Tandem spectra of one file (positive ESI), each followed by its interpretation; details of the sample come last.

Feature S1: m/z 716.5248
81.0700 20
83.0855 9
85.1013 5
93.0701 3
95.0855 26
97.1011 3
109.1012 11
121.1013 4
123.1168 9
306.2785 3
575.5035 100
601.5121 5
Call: Lipid: PE 34:2 (C39H74NO8P, [M+H]+). Eluted at 345 s.
Peak assignments: 575.5035 C37H67O4+; 123.1168 C9H15+; 109.1012 C8H13+; 95.0855 C7H11+; 85.1013 C6H13+; 83.0855 C6H11+; 81.0700 C6H9+

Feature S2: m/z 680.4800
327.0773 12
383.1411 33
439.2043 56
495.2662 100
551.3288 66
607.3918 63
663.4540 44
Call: Tris(2,4-di-tert-butylphenyl)phosphate, CC(C)(C)c1ccc(OP(=O)(Oc2ccc(C(C)(C)C)cc2C(C)(C)C)Oc2ccc(C(C)(C)C)cc2C(C)(C)C)c(C(C)(C)C)c1 or a close isomer (C42H63O4P, [M+NH4]+). Class: Organic phosphoric acids and derivatives. Confidence 0.92. Eluted at 338 s.
Peak assignments: 663.4540 C42H64O4P+; 607.3918 C38H56O4P+; 551.3288 C34H48O4P+; 495.2662 C30H40O4P+; 439.2043 C26H32O4P+; 383.1411 C22H24O4P+; 327.0773 C18H16O4P+
Possible structures for C42H63O4P [M+NH4]+ (probability): 43% Tris(2,4-di-tert-butylphenyl)phosphate, CC(C)(C)c1ccc(OP(=O)(Oc2ccc(C(C)(C)C)cc2C(C)(C)C)Oc2ccc(C(C)(C)C)cc2C(C)(C)C)c(C(C)(C)C)c1; 57% not listed

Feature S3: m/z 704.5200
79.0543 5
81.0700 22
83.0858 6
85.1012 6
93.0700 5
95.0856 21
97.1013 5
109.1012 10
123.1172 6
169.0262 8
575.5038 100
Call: Composition C38H75NO8P+; not identified further. Class: Glycerophospholipids. Confidence 1.00. Eluted at 333 s.
Peak assignments: 575.5038 C37H67O4+; 169.0262 C4H10O5P+; 123.1172 C9H15+; 109.1012 C8H13+; 97.1013 C7H13+; 95.0856 C7H11+; 93.0700 C7H9+; 85.1012 C6H13+; 83.0858 C6H11+; 81.0700 C6H9+; 79.0543 C6H7+

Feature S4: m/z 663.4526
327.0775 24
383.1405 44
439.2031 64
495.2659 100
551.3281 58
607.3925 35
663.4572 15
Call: [M+H]+, C42H63O4P, CC(C)(C)c1ccc(OP(=O)(Oc2ccc(C(C)(C)C)cc2C(C)(C)C)Oc2ccc(C(C)(C)C)cc2C(C)(C)C)c(C(C)(C)C)c1, Tris(2,4-di-tert-butylphenyl)phosphate [level 2]. Belongs to Organic acids and derivatives > Organic phosphoric acids and derivatives. Co-elutes with S2, which gives this ion as a fragment: possibly formed in the source. Eluted at 337 s.
Peak assignments: 663.4572 precursor; 607.3925 C38H56O4P+; 551.3281 C34H48O4P+; 495.2659 C30H40O4P+; 439.2031 C26H32O4P+; 383.1405 C22H24O4P+

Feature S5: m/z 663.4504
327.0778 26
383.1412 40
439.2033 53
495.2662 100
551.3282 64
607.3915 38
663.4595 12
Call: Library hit: Tris(2,4-di-tert-butylphenyl)phosphate; C42H63O4P; [M+H]+; CC(C)(C)c1ccc(OP(=O)(Oc2ccc(C(C)(C)C)cc2C(C)(C)C)Oc2ccc(C(C)(C)C)cc2C(C)(C)C)c(C(C)(C)C)c1. (Organic acids and derivatives / Organic phosphoric acids and derivatives) May be an in-source fragment of S2. Eluted at 338 s.
Peak assignments: 663.4595 precursor; 607.3915 C38H56O4P+; 551.3282 C34H48O4P+; 495.2662 C30H40O4P+; 439.2033 C26H32O4P+; 383.1412 C22H24O4P+

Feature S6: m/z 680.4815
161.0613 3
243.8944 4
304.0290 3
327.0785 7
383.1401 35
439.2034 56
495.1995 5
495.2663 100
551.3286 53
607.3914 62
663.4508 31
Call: Tris(2,4-di-tert-butylphenyl)phosphate, CC(C)(C)c1ccc(OP(=O)(Oc2ccc(C(C)(C)C)cc2C(C)(C)C)Oc2ccc(C(C)(C)C)cc2C(C)(C)C)c(C(C)(C)C)c1 or a close isomer (C42H63O4P, [M+NH4]+). Class: Organic phosphoric acids and derivatives. Confidence 0.92. Eluted at 344 s.
Peak assignments: 663.4508 C42H64O4P+; 607.3914 C38H56O4P+; 551.3286 C34H48O4P+; 495.2663 C30H40O4P+; 439.2034 C26H32O4P+; 383.1401 C22H24O4P+
Possible structures for C42H63O4P [M+NH4]+ (probability): 43% Tris(2,4-di-tert-butylphenyl)phosphate, CC(C)(C)c1ccc(OP(=O)(Oc2ccc(C(C)(C)C)cc2C(C)(C)C)Oc2ccc(C(C)(C)C)cc2C(C)(C)C)c(C(C)(C)C)c1; 57% not listed

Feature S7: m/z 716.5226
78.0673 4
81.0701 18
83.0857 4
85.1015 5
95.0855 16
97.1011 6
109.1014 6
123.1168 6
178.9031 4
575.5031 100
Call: Level 3: PE 34:2 | C39H74NO8P | [M+H]+. Eluted at 361 s.
Peak assignments: 575.5031 C37H67O4+; 123.1168 C9H15+; 109.1014 C8H13+; 97.1011 C7H13+; 95.0855 C7H11+; 85.1015 C6H13+; 81.0701 C6H9+

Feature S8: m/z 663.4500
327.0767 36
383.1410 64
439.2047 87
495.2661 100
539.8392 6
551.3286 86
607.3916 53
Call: [M+H]+ of C42H63O4P. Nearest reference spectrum Tris(2,4-di-tert-butylphenyl)phosphate, CC(C)(C)c1ccc(OP(=O)(Oc2ccc(C(C)(C)C)cc2C(C)(C)C)Oc2ccc(C(C)(C)C)cc2C(C)(C)C)c(C(C)(C)C)c1; the fit is partial, so an isomer is as likely. (Organic phosphoric acids and derivatives). Eluted at 348 s.
Peak assignments: 607.3916 C38H56O4P+; 551.3286 C34H48O4P+; 495.2661 C30H40O4P+; 439.2047 C26H32O4P+; 383.1410 C22H24O4P+

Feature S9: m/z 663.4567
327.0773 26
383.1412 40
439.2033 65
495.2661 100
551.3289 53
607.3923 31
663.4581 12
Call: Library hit: Tris(2,4-di-tert-butylphenyl)phosphate; C42H63O4P; [M+H]+; CC(C)(C)c1cc(C(C)(C)C)ccc1OP(=O)(Oc1ccc(C(C)(C)C)cc1C(C)(C)C)Oc1ccc(C(C)(C)C)cc1C(C)(C)C. (Organic acids and derivatives > Organic phosphoric acids and derivatives). Eluted at 337 s.
Peak assignments: 663.4581 precursor; 607.3923 C38H56O4P+; 551.3289 C34H48O4P+; 495.2661 C30H40O4P+; 439.2033 C26H32O4P+; 383.1412 C22H24O4P+

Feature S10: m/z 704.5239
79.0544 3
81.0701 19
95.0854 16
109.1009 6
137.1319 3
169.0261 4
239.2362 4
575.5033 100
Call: Composition C38H75NO8P+; not identified further. Class: Glycerophospholipids. Confidence 1.00. Eluted at 352 s.
Peak assignments: 575.5033 C37H67O4+; 169.0261 C4H10O5P+; 109.1009 C8H13+; 95.0854 C7H11+; 81.0701 C6H9+

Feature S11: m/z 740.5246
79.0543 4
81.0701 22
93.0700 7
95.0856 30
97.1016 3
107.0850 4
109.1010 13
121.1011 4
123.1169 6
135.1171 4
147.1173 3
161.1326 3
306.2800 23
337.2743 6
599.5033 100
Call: PE 36:4, C41H74NO8P, [M+H]+; phosphatidylethanolamine by its class-specific fragments. Eluted at 344 s.
Peak assignments: 599.5033 C39H67O4+; 337.2743 C21H37O3+; 306.2800 C20H36NO+; 135.1171 C10H15+; 123.1169 C9H15+; 121.1011 C9H13+; 109.1010 C8H13+; 95.0856 C7H11+; 93.0700 C7H9+; 81.0701 C6H9+; 79.0543 C6H7+

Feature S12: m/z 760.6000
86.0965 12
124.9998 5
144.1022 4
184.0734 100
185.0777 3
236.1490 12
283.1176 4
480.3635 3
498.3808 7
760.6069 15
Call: Unassigned. Eluted at 357 s.

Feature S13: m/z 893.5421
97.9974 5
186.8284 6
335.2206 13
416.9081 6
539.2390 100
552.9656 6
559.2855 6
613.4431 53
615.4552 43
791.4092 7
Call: Unknown. Eluted at 348 s.

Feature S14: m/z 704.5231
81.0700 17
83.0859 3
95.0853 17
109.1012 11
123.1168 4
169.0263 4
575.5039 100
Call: Composition C38H75NO8P+; not identified further. Class: Glycerophospholipids. Confidence 1.00. Eluted at 358 s.
Peak assignments: 575.5039 C37H67O4+; 169.0263 C4H10O5P+; 109.1012 C8H13+; 95.0853 C7H11+; 81.0700 C6H9+

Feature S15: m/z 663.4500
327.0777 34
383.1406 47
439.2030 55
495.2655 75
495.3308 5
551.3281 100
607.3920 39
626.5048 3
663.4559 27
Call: Tris(2,4-di-tert-butylphenyl)phosphate, C42H63O4P, [M+H]+, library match (level 2). SMILES CC(C)(C)c1ccc(OP(=O)(Oc2ccc(C(C)(C)C)cc2C(C)(C)C)Oc2ccc(C(C)(C)C)cc2C(C)(C)C)c(C(C)(C)C)c1. (Organic acids and derivatives > Organic phosphoric acids and derivatives). Eluted at 355 s.
Peak assignments: 663.4559 precursor; 607.3920 C38H56O4P+; 551.3281 C34H48O4P+; 495.2655 C30H40O4P+; 439.2030 C26H32O4P+; 383.1406 C22H24O4P+

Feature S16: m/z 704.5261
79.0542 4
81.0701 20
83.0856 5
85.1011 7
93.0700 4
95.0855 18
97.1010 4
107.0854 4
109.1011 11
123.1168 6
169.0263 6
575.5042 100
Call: Composition C38H75NO8P+; not identified further. Class: Glycerophospholipids. Confidence 1.00. Eluted at 346 s.
Peak assignments: 575.5042 C37H67O4+; 169.0263 C4H10O5P+; 123.1168 C9H15+; 109.1011 C8H13+; 107.0854 C8H11+; 95.0855 C7H11+; 93.0700 C7H9+; 85.1011 C6H13+; 83.0856 C6H11+; 81.0701 C6H9+

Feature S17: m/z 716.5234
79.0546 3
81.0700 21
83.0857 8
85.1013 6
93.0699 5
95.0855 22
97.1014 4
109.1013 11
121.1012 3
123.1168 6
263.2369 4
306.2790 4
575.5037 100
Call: [M+H]+ of PE 34:2, C39H74NO8P (rule-based lipid annotation). Eluted at 339 s.
Peak assignments: 575.5037 C37H67O4+; 123.1168 C9H15+; 109.1013 C8H13+; 97.1014 C7H13+; 95.0855 C7H11+; 93.0699 C7H9+; 85.1013 C6H13+; 83.0857 C6H11+; 81.0700 C6H9+

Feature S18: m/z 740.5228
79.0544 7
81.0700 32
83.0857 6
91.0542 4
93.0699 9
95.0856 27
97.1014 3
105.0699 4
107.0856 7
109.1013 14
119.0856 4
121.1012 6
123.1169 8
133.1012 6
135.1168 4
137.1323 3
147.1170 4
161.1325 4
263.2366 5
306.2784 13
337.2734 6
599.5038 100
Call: Fragments are those of a phosphatidylethanolamine. Mass fits PE 36:4, C41H74NO8P, as [M+H]+. Sum composition; the individual chains are not resolved. Eluted at 335 s.
Peak assignments: 599.5038 C39H67O4+; 337.2734 C21H37O3+; 306.2784 C20H36NO+; 263.2366 C18H31O+; 135.1168 C10H15+; 133.1012 C10H13+; 123.1169 C9H15+; 121.1012 C9H13+; 119.0856 C9H11+; 109.1013 C8H13+; 107.0856 C8H11+; 95.0856 C7H11+; 93.0699 C7H9+; 91.0542 C7H7+; 83.0857 C6H11+; 81.0700 C6H9+; 79.0544 C6H7+

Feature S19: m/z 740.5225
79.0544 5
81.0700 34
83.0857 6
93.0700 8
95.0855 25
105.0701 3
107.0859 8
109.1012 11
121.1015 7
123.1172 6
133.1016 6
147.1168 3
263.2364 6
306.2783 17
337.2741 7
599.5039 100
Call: Lipid: PE 36:4 (C41H74NO8P, [M+H]+). Eluted at 341 s.
Peak assignments: 599.5039 C39H67O4+; 337.2741 C21H37O3+; 306.2783 C20H36NO+; 263.2364 C18H31O+; 133.1016 C10H13+; 123.1172 C9H15+; 121.1015 C9H13+; 109.1012 C8H13+; 107.0859 C8H11+; 95.0855 C7H11+; 93.0700 C7H9+; 83.0857 C6H11+; 81.0700 C6H9+; 79.0544 C6H7+

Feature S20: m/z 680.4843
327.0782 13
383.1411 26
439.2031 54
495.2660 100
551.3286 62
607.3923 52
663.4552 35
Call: Tris(2,4-di-tert-butylphenyl)phosphate, CC(C)(C)c1ccc(OP(=O)(Oc2ccc(C(C)(C)C)cc2C(C)(C)C)Oc2ccc(C(C)(C)C)cc2C(C)(C)C)c(C(C)(C)C)c1 or a close isomer (C42H63O4P, [M+NH4]+). Class: Organic phosphoric acids and derivatives. Confidence 0.92. Eluted at 336 s.
Peak assignments: 663.4552 C42H64O4P+; 607.3923 C38H56O4P+; 551.3286 C34H48O4P+; 495.2660 C30H40O4P+; 439.2031 C26H32O4P+; 383.1411 C22H24O4P+; 327.0782 C18H16O4P+
Possible structures for C42H63O4P [M+NH4]+ (probability): 43% Tris(2,4-di-tert-butylphenyl)phosphate, CC(C)(C)c1ccc(OP(=O)(Oc2ccc(C(C)(C)C)cc2C(C)(C)C)Oc2ccc(C(C)(C)C)cc2C(C)(C)C)c(C(C)(C)C)c1; 57% not listed

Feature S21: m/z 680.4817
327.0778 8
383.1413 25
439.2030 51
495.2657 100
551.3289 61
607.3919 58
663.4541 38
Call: Tris(2,4-di-tert-butylphenyl)phosphate, CC(C)(C)c1ccc(OP(=O)(Oc2ccc(C(C)(C)C)cc2C(C)(C)C)Oc2ccc(C(C)(C)C)cc2C(C)(C)C)c(C(C)(C)C)c1 or a close isomer (C42H63O4P, [M+NH4]+). Class: Organic phosphoric acids and derivatives. Confidence 0.92. Eluted at 338 s.
Peak assignments: 663.4541 C42H64O4P+; 607.3919 C38H56O4P+; 551.3289 C34H48O4P+; 495.2657 C30H40O4P+; 439.2030 C26H32O4P+; 383.1413 C22H24O4P+; 327.0778 C18H16O4P+
Possible structures for C42H63O4P [M+NH4]+ (probability): 43% Tris(2,4-di-tert-butylphenyl)phosphate, CC(C)(C)c1ccc(OP(=O)(Oc2ccc(C(C)(C)C)cc2C(C)(C)C)Oc2ccc(C(C)(C)C)cc2C(C)(C)C)c(C(C)(C)C)c1; 57% not listed

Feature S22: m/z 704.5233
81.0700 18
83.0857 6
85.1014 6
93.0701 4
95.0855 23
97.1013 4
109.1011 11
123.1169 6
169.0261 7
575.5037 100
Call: Composition C38H75NO8P+; not identified further. Class: Glycerophospholipids. Confidence 1.00. Eluted at 346 s.
Peak assignments: 575.5037 C37H67O4+; 169.0261 C4H10O5P+; 123.1169 C9H15+; 109.1011 C8H13+; 97.1013 C7H13+; 95.0855 C7H11+; 93.0701 C7H9+; 85.1014 C6H13+; 83.0857 C6H11+; 81.0700 C6H9+

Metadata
Mass spectrometer: Q-Exactive
Sample: run type: blank
Title: Corn Time Laps II
